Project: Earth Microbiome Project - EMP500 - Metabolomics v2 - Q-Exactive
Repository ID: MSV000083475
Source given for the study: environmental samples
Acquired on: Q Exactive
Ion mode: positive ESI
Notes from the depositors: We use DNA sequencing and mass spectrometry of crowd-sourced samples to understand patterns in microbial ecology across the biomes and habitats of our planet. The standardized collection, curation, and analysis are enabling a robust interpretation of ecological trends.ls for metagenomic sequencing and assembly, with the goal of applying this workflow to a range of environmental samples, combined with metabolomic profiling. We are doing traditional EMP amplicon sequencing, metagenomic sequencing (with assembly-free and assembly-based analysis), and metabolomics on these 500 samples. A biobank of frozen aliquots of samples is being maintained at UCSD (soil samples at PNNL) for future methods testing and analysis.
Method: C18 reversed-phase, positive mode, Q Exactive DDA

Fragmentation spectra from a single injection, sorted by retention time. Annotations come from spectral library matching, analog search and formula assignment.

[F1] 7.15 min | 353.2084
67.055:400[C5H7+] 69.070:116[C5H9+] 81.070:718[C6H9+] 93.070:236[C7H9+] 95.086:643[C7H11+] 107.085:154[C8H11+] 109.101:275[C8H13+] 121.101:148 123.117:141[C9H15+] 135.117:188[C10H15+] 137.133:128[C10H17+] 243.211:146[C18H27+] 261.222:184[C18H29O+ (C3HNaO2 lost)] 353.209:999[precursor]
Result: The ion is C21H30NaO3+. This ion alone may not settle the call.

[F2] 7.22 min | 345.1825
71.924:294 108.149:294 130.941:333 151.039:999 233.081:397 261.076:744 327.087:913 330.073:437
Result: Unassigned.

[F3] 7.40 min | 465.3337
67.054:84[C5H7+] 79.054:57[C6H7+] 81.070:120[C6H9+] 95.086:105[C7H11+] 107.085:61[C8H11+] 121.101:118 135.117:69[C10H15+] 145.102:58[C11H13+] 147.116:65[C11H15+] 297.818:50 393.353:53 411.360:61 429.373:76 465.333:999[precursor]
Result: The ion is C29H46NaO3+. This ion alone may not settle the call.

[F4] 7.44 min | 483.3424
100.112:999[C6H14N+] 146.117:27 214.180:379[C12H24NO2+] 224.164:122[C13H22NO2+] 242.175:403[C13H24NO3+] 347.197:10 356.243:268[C19H34NO5+]
Result: The ion is C26H47N2O6+.
Possible structures for C26H46N2O6 [M+H]+ (probability): CCC(C)C1OC(=O)C(CC(C)C)N(C)C(=O)C(C(C)CC)OC(=O)C(CC(C)C)N(C)C1=O: 0.17; something else: 0.83

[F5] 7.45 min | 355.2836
67.055:319 69.070:362 81.070:674[C6H9+] 83.086:384[C6H11+] 95.085:652[C7H11+] 97.101:333[C7H13+] 109.101:486[C8H13+] 121.101:430 123.117:281[C9H15+] 163.148:269[C12H19+] 245.226:775[C18H29+] 263.237:728[C18H31O+ (C3H8O3 lost)] 337.273:353[C21H37O3+ (H2O lost)] 355.282:999[precursor]
Result: C21H38O4, seen as [M+H]+: MG 18:2. (monoacylglycerol)

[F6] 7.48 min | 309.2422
67.055:462[C5H7+] 69.070:699[C5H9+] 81.070:640[C6H9+] 93.070:712[C7H9+] 95.085:888[C7H11+] 109.101:485[C8H13+] 119.085:464[C9H11+] 121.101:650 137.096:936[C9H13O+] 139.112:979[C9H15O+] 165.127:430[C11H17O+] 179.143:454[C12H19O+] 277.216:999[C18H29O2+ (CH4O lost)] 309.242:438[precursor]
Result: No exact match. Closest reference: FA 18:1;O methyl ester ([M+H-H2O]+ 295.2632), shifted by +13.9793 (+O -H2). That gives C19H33O3+. The link is tentative.

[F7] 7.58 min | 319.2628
67.055:306[C5H7+] 69.070:158[C5H9+] 79.054:498[C6H7+] 81.070:476[C6H9+] 93.070:878[C7H9+] 95.086:492[C7H11+] 107.085:689[C8H11+] 109.101:220[C8H13+] 121.101:832 133.101:136[C10H13+] 135.117:983[C10H15+] 149.132:655[C11H17+] 163.148:280[C12H19+] 319.263:999[precursor]
Result: The ion is C21H35O2+.

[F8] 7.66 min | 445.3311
57.070:184[C4H9+] 69.070:999[C5H9+] 81.070:101[C6H9+] 83.086:260[C6H11+] 93.070:100[C7H9+] 95.086:72[C7H11+] 107.085:78[C8H11+] 125.132:194[C9H17+] 133.101:129[C10H13+] 145.101:94[C11H13+] 147.117:70[C11H15+] 285.185:87[C19H25O2+] 409.311:99[C28H41O2+ (2 H2O lost)] 427.319:97[C28H43O3+ (H2O lost)]
Result: C28H45O4+; most likely C28H44O4 as [M+H]+. No structure assigned.

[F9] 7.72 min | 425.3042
57.070:265[C4H9+] 63.917:77 67.055:101[C5H7+] 69.070:999[C5H9+] 81.070:152[C6H9+] 83.086:306[C6H11+] 95.086:223[C7H11+] 107.085:125[C8H11+] 109.101:110[C8H13+] 121.101:167 163.112:117[C11H15O+] 191.106:152[C12H15O2+] 315.231:137[C21H31O2+] 384.041:101
Result: The ion is C28H41O3+.

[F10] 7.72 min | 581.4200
67.055:738[C5H7+] 79.054:845[C6H7+] 81.070:974[C6H9+] 93.070:999[C7H9+] 95.085:936[C7H11+] 105.070:659[C8H9+] 107.085:679[C8H11+] 119.086:747[C9H11+] 121.101:580 131.085:667[C10H11+] 133.101:638[C10H13+] 135.117:518[C10H15+] 145.101:535[C11H13+] 147.117:727[C11H15+]
Result: The ion is C37H57O5+.

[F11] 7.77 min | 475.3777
95.086:302[C7H11+] 121.101:891 123.117:178[C9H15+] 135.117:203[C10H15+] 147.116:274[C11H15+] 159.117:194[C12H15+] 187.148:216[C14H19+] 189.164:500[C14H21+] 207.175:334[C14H23O+] 231.175:328[C16H23O+] 283.242:999[C21H31+] 301.252:184[C21H33O+] 439.358:164[C30H47O2+ (2 H2O lost)] 457.366:519[C30H49O3+ (H2O lost)]
Result: The ion is C30H51O4+.

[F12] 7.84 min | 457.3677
69.070:99[C5H9+] 81.070:150[C6H9+] 83.049:122[C5H7O+] 85.065:98[C5H9O+] 121.065:112[C8H9O+] 121.101:122 137.060:999[C8H9O2+] 139.111:98[C9H15O+] 149.060:283[C9H9O2+] 191.106:511[C12H15O2+] 193.122:116[C12H17O2+] 227.107:203[C15H15O2+] 341.211:137 425.268:697
Result: The ion is C30H49O3+.

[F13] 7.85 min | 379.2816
67.055:31[C5H7+] 69.070:46[C5H9+] 76.918:26 81.070:92[C6H9+] 83.086:46[C6H11+] 95.085:119[C7H11+] 109.101:108[C8H13+] 121.102:30 123.117:42[C9H15+] 157.101:81[C12H13+] 159.116:53[C12H15+] 167.894:28 361.308:41 379.282:999[precursor]
Result: [M+Na]+ of MG 18:1, C21H40O4. This ion alone may not settle the call.

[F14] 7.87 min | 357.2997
69.070:382[C5H9+] 71.086:270[C5H11+] 81.070:525[C6H9+] 83.086:326[C6H11+] 93.070:251[C7H9+] 95.085:647[C7H11+] 97.101:447[C7H13+] 109.101:434[C8H13+] 121.101:999 135.117:684[C10H15+] 149.132:544[C11H17+] 247.242:912[C18H31+] 265.253:812[C18H33O+ (C3H8O3 lost)] 339.289:458[C21H39O3+ (H2O lost)]
Result: Lipid MG 18:1 (C21H40O4, [M+H]+), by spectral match. (monoacylglycerol)

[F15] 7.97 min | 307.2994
55.055:306[C4H7+] 57.070:354[C4H9+] 69.070:831[C5H9+] 81.070:659[C6H9+] 83.086:757[C6H11+] 95.085:758[C7H11+] 97.101:698[C7H13+] 109.101:513[C8H13+] 111.117:346[C8H15+] 123.117:282[C9H15+] 135.117:409[C10H15+] 149.132:274[C11H17+] 289.289:690[C21H37+ (H2O lost)] 307.299:999[precursor]
Result: The ion is C21H39O+.

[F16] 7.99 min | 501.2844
137.059:97[C8H9O2+] 163.039:307[C9H7O3+] 181.049:692[C9H9O4+] 217.086:168[C13H13O3+] 219.101:757[C13H15O3+] 237.112:130[C13H17O4+] 269.117:77[C17H17O3+] 287.128:481[C17H19O4+] 319.154:380[C18H23O5+] 353.177:62 390.160:67 433.242:61 451.246:474 483.273:999[C29H39O6+ (H2O lost)]
Result: Ion formula probably C29H41O7+.

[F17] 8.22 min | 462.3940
57.070:62[C4H9+] 69.070:75[C5H9+] 71.086:55[C5H11+] 137.059:71[C8H9O2+] 138.091:63[C8H12NO+] 139.075:115[C8H11O2+] 154.086:368[C8H12NO2+] 180.102:208[C10H14NO2+] 182.081:141[C9H12NO3+] 192.101:55[C11H14NO2+] 417.373:71[C28H49O2+ (CH3NO lost)] 444.383:999[C29H50NO2+ (H2O lost)] 445.366:55 462.395:344[precursor]
Result: The ion is C29H52NO3+.

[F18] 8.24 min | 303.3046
67.055:148[C5H7+] 69.070:153[C5H9+] 81.070:330[C6H9+] 93.070:216[C7H9+] 95.085:310[C7H11+] 107.086:194[C8H11+] 109.101:183[C8H13+] 121.101:199 123.117:142[C9H15+] 135.117:337[C10H15+] 149.133:147[C11H17+] 177.164:158[C13H21+] 191.179:143[C14H23+] 303.305:999[precursor]
Result: The ion is C22H39+.

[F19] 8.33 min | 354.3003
60.045:314[C2H6NO+] 69.070:135[C5H9+] 81.070:108[C6H9+] 83.085:200[C6H11+] 95.085:125[C7H11+] 109.101:98[C8H13+] 142.159:138[C9H20N+] 154.123:79[C9H16NO+] 186.149:73[C10H20NO2+] 245.227:101[C18H29+] 263.237:110[C18H31O+ (C3H9NO2 lost)] 280.263:257[C18H34NO+ (C3H6O2 lost)] 312.290:887[C19H38NO2+ (C2H2O lost)] 354.300:999[precursor]
Result: The ion is C21H40NO3+. Likely class: Fatty Acyls.

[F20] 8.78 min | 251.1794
74.016:36 94.003:37 114.998:43 157.101:164[C12H13+ (C7H10 lost)] 195.117:172[C15H15+ (C4H8 lost)] 209.132:82[C16H17+ (C3H6 lost)] 209.980:40 251.179:999[precursor]
Result: The ion is C19H23+.
Possible structures (probability): Cc1ccc2c(c1)CCC1C2=CCC2(C)C(O)CCC12 as [M+H-H2O]+: 0.05; CC(C)(O)c1ccc2c(c1)C=CC1C(C)(O)CCCC21C as [M+H-2H2O]+ (in silico): 0.05; something else: 0.90
